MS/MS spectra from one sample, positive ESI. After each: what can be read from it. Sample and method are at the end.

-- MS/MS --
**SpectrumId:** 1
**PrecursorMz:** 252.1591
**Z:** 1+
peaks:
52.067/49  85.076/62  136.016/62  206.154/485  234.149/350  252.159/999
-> The ion is C14H22NO3+. RT = 184 s.
Annotated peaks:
252.159 C14H22NO3+ (precursor)
234.149 C14H20NO2+ loss of H2O
206.154 C13H20NO+ loss of CH2O2
136.016 C7H4O3+•
Possible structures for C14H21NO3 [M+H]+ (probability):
3-(acetamidomethyl)adamantane-1-carboxylic acid, CC(=O)NCC12CC3CC(C1)CC(C(=O)O)(C3)C2, p=0.05
8-(5-hydroxy-6-methyl-2-pyridinyl)octanoic acid, Cc1nc(CCCCCCCC(=O)O)ccc1O, p=0.05
CC(C)(C)c1cc(N)cc(C(C)(C)C(=O)O)c1O (in silico), p=0.03
other, p=0.87

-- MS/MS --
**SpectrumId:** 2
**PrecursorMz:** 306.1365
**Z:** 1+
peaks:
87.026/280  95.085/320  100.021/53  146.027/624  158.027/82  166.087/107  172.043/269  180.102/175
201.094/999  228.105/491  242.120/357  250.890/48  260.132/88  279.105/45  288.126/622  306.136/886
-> Likely formula C13H23NO5S ([M+H]+, ion C13H24NO5S+). Class: Carboxylic acids and derivatives. RT = 188 s.
Annotated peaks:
306.136 C13H24NO5S+ (precursor)
288.126 C13H22NO4S+ loss of H2O
260.132 C12H22NO3S+ loss of CH2O2
242.120 C12H20NO2S+ loss of CH2O2 + H2O
228.105 C11H18NO2S+ loss of C2H6O3
201.094 C10H17O2S+
180.102 C10H14NO2+
172.043 C7H10NO2S+
166.087 C9H12NO2+
158.027 C6H8NO2S+
146.027 C5H8NO2S+
100.021 C4H6NS+
95.085 C7H11+
87.026 C4H7S+

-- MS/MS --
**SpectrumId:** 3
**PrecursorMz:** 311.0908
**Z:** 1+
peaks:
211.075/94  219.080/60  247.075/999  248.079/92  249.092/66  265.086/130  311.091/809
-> Likely formula C18H14O5 ([M+H]+, ion C18H15O5+). RT = 191 s.
Annotated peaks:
311.091 C18H15O5+ (precursor)
265.086 C17H13O3+ loss of CH2O2
247.075 C17H11O2+ loss of CH2O2 + H2O
219.080 C16H11O+ loss of C2H4O4
211.075 C14H11O2+

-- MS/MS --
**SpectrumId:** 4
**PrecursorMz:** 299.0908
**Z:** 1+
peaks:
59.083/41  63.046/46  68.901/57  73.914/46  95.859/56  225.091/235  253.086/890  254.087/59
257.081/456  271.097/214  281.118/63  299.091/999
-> The ion is C17H15O5+. RT = 193 s.
Annotated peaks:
299.091 C17H15O5+ (precursor)
271.097 C16H15O4+ loss of CO
257.081 C15H13O4+ loss of C2H2O
253.086 C16H13O3+ loss of CH2O2
225.091 C15H13O2+ loss of C2H2O3

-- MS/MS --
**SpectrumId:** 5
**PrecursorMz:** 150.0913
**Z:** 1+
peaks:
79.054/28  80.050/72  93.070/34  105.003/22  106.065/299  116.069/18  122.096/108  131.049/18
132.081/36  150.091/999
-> The ion is C9H12NO+. RT = 194 s.
Annotated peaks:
150.091 C9H12NO+ (precursor)
132.081 C9H10N+ loss of H2O
122.096 C8H12N+ loss of CO
106.065 C7H8N+ loss of C2H4O
93.070 C7H9+ loss of C2H3NO
80.050 C5H6N+ loss of C4H6O
79.054 C6H7+ loss of C3H5NO

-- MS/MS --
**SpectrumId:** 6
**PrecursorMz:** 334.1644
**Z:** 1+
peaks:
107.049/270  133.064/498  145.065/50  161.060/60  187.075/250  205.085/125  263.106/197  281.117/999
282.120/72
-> Likely formula C18H20O5 ([M+NH4]+, ion C18H24NO5+). RT = 195 s.
Annotated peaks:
281.117 C18H17O3+ loss of 2 H2O + NH3
263.106 C18H15O2+ loss of H9NO3
205.085 C12H13O3+
187.075 C12H11O2+
161.060 C10H9O2+
145.065 C10H9O+
133.064 C9H9O+
107.049 C7H7O+

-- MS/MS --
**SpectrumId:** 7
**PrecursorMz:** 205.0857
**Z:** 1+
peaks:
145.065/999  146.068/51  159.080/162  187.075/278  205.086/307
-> The ion is C12H13O3+. RT = 195 s.
Annotated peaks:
205.086 C12H13O3+ (precursor)
187.075 C12H11O2+ loss of H2O
159.080 C11H11O+ loss of CH2O2
145.065 C10H9O+ loss of C2H4O2

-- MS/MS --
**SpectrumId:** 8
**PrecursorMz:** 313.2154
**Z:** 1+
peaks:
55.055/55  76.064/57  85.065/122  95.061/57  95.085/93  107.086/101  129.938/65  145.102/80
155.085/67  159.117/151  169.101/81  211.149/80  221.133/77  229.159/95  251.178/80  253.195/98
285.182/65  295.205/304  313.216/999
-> The ion is C21H29O2+. Class: Steroids and steroid derivatives. RT = 200 s.
Annotated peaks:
313.216 C21H29O2+ (precursor)
295.205 C21H27O+ loss of H2O
253.195 C19H25+ loss of C2H4O2
251.178 C19H23+ loss of C2H6O2
169.101 C13H13+
159.117 C12H15+
155.085 C12H11+
145.102 C11H13+
107.086 C8H11+
95.085 C7H11+
85.065 C5H9O+
55.055 C4H7+
Possible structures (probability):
Dydrogesterone, CC(=O)C1CCC2C3=CC=C4CC(=O)CCC4(C)C3CCC12C as [M+H]+ (in silico), p=0.14
CC(=O)C1CCC2C3CC(=O)C4CC(=O)CCC4(C)C3CCC12C as [M+H-H2O]+, p=0.04
other, p=0.82

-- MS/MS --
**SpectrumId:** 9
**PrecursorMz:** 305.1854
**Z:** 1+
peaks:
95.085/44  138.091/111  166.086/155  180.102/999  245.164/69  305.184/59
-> The ion is C17H25N2O3+. RT = 201 s.
Annotated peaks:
305.184 C17H25N2O3+ (precursor)
245.164 C15H21N2O+ loss of C2H4O2
180.102 C10H14NO2+
166.086 C9H12NO2+
138.091 C8H12NO+
95.085 C7H11+

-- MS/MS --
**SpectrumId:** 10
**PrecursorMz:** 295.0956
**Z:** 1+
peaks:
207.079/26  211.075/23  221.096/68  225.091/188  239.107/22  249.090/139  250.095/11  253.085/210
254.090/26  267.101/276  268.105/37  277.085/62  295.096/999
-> The ion is C18H15O4+. RT = 203 s.
Annotated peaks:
295.096 C18H15O4+ (precursor)
277.085 C18H13O3+ loss of H2O
267.101 C17H15O3+ loss of CO
253.085 C16H13O3+ loss of C2H2O
249.090 C17H13O2+ loss of CH2O2
239.107 C16H15O2+ loss of C2O2
225.091 C15H13O2+ loss of C3H2O2
221.096 C16H13O+ loss of C2H2O3
211.075 C14H11O2+ loss of C4H4O2
207.079 C15H11O+ loss of C3H4O3

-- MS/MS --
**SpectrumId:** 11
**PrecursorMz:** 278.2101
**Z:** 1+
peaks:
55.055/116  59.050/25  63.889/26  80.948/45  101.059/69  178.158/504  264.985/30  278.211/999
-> The ion is C17H28NO2+. RT = 210 s.
Annotated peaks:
278.211 C17H28NO2+ (precursor)
178.158 C12H20N+
101.059 C5H9O2+
59.050 C3H7O+
55.055 C4H7+

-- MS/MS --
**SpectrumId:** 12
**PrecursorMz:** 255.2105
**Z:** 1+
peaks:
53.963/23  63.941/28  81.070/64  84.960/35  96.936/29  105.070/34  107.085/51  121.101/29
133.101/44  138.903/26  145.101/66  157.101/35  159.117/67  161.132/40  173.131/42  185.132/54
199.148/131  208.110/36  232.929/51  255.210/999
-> The ion is C19H27+. Class: Steroids and steroid derivatives. RT = 211 s.
Annotated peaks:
255.210 C19H27+ (precursor)
199.148 C15H19+ loss of C4H8
185.132 C14H17+ loss of C5H10
173.131 C13H17+ loss of C6H10
161.132 C12H17+ loss of C7H10
159.117 C12H15+ loss of C7H12
157.101 C12H13+ loss of C7H14
145.101 C11H13+
133.101 C10H13+
121.101 C9H13+
107.085 C8H11+
105.070 C8H9+
81.070 C6H9+
Possible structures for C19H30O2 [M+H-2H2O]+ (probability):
CC12CCC3C(CCC4CC(O)CCC43C)C1=CCC2O, p=0.13
CC12C=CCC1C1C(O)CC3CC(O)CCC3(C)C1CC2, p=0.06
other, p=0.81

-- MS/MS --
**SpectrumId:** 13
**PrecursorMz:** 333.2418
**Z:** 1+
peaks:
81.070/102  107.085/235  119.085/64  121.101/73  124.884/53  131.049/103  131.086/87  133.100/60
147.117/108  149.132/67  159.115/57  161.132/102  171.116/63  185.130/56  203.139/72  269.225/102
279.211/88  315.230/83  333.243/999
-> The ion is C21H33O3+. Class: Steroids and steroid derivatives. RT = 211 s.
Annotated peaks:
333.243 C21H33O3+ (precursor)
315.230 C21H31O2+ loss of H2O
279.211 C21H27+ loss of 3 H2O
269.225 C20H29+ loss of CH2O2 + H2O
171.116 C13H15+
161.132 C12H17+
149.132 C11H17+
147.117 C11H15+
133.100 C10H13+
131.086 C10H11+
131.049 C9H7O+
121.101 C9H13+
119.085 C9H11+
107.085 C8H11+
81.070 C6H9+

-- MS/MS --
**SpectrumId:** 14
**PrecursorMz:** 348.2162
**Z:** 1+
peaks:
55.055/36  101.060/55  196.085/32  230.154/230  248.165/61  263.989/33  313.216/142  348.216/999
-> The ion is C20H30NO4+. RT = 212 s.
Annotated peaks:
348.216 C20H30NO4+ (precursor)
248.165 C15H22NO2+
230.154 C15H20NO+
101.060 C5H9O2+
55.055 C4H7+

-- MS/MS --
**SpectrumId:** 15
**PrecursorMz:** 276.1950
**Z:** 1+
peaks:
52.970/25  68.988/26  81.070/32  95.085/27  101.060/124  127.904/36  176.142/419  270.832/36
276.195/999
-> The ion is C17H26NO2+. RT = 214 s.
Annotated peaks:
276.195 C17H26NO2+ (precursor)
176.142 C12H18N+
101.060 C5H9O2+
95.085 C7H11+
81.070 C6H9+

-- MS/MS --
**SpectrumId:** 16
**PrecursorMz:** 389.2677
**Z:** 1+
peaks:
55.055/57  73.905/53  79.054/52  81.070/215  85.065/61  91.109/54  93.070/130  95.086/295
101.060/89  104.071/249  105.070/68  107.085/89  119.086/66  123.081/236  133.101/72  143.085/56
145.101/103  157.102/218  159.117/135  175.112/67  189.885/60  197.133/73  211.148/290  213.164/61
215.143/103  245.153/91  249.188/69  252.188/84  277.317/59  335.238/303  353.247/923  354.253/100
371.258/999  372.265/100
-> The ion is C24H37O4+. Class: Steroids and steroid derivatives. RT = 219 s.
Annotated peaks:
371.258 C24H35O3+ loss of H2O
353.247 C24H33O2+ loss of 2 H2O
335.238 C24H31O+ loss of 3 H2O
245.153 C16H21O2+
215.143 C15H19O+
213.164 C16H21+
211.148 C16H19+
197.133 C15H17+
175.112 C12H15O+
159.117 C12H15+
157.102 C12H13+
145.101 C11H13+
143.085 C11H11+
133.101 C10H13+
123.081 C8H11O+
119.086 C9H11+
107.085 C8H11+
105.070 C8H9+
101.060 C5H9O2+
95.086 C7H11+
93.070 C7H9+
85.065 C5H9O+
81.070 C6H9+
79.054 C6H7+
55.055 C4H7+

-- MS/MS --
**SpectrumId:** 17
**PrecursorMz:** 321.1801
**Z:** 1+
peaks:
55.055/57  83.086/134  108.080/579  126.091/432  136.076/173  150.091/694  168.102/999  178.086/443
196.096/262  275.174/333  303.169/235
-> Likely formula C17H24N2O4 ([M+H]+, ion C17H25N2O4+). RT = 220 s.
Annotated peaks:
303.169 C17H23N2O3+ loss of H2O
275.174 C16H23N2O2+ loss of CH2O2
196.096 C10H14NO3+
178.086 C10H12NO2+
168.102 C9H14NO2+
150.091 C9H12NO+
136.076 C8H10NO+
126.091 C7H12NO+
108.080 C7H10N+
83.086 C6H11+
55.055 C4H7+

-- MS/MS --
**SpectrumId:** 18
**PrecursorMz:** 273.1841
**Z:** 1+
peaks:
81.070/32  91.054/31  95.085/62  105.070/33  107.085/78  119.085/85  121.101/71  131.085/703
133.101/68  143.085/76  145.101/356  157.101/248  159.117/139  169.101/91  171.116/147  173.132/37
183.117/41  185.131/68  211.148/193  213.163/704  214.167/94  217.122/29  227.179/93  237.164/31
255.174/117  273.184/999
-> The ion is C18H25O2+. RT = 220 s.
Annotated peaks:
273.184 C18H25O2+ (precursor)
255.174 C18H23O+ loss of H2O
237.164 C18H21+ loss of 2 H2O
227.179 C17H23+ loss of CH2O2
217.122 C14H17O2+ loss of C4H8
213.163 C16H21+ loss of C2H4O2
211.148 C16H19+ loss of C2H6O2
185.131 C14H17+ loss of C4H8O2
183.117 C14H15+ loss of C4H10O2
173.132 C13H17+
171.116 C13H15+
169.101 C13H13+
159.117 C12H15+
157.101 C12H13+
145.101 C11H13+
143.085 C11H11+
133.101 C10H13+
131.085 C10H11+
121.101 C9H13+
119.085 C9H11+
107.085 C8H11+
105.070 C8H9+
95.085 C7H11+
91.054 C7H7+
81.070 C6H9+

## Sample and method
Species: Rattus norvegicus
Acquired on: Q Exactive
Preparation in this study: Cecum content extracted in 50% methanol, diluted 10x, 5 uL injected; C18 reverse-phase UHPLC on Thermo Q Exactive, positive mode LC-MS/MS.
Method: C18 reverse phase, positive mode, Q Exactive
Material: cecum
Setting: site MI
Extract: 50% MeOH
Dataset: CMI - SEED - Cecum Metabolomics
Keywords: rat, cecum, SEED, CMI
